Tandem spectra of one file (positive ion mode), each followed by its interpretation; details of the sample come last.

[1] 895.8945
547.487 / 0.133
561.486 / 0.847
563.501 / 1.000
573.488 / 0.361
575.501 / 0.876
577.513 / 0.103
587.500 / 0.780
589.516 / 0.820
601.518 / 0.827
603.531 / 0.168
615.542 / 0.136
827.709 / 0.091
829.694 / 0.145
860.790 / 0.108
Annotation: Unknown. Retention time: 620 s.

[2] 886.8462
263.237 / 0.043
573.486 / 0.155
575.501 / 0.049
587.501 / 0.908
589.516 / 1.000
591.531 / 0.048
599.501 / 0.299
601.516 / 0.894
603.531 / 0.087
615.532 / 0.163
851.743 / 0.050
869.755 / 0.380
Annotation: No annotation. Retention time: 623 s.

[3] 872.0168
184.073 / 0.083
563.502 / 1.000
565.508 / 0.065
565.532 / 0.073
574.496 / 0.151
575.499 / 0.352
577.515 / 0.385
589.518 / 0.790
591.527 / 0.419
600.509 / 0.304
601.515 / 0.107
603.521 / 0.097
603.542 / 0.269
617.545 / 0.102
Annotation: Unknown. Retention time: 630 s.

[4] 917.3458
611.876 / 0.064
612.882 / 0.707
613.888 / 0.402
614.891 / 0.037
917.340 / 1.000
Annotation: Not annotated. Retention time: 632 s.

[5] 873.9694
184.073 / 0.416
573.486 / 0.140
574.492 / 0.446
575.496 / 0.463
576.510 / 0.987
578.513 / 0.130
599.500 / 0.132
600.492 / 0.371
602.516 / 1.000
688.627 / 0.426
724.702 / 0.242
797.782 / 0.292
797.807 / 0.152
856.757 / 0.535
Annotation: Unknown. Retention time: 640 s.

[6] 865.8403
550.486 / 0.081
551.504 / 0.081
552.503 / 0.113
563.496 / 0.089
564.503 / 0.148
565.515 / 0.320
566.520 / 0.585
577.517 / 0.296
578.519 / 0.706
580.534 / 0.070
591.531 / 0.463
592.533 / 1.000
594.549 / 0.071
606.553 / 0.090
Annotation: Unknown. Retention time: 649 s.

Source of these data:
Species: Mus musculus
Run details: material: Sciatic Nerve; health: control; genotype: db/m control; method: positive ion mode
Study: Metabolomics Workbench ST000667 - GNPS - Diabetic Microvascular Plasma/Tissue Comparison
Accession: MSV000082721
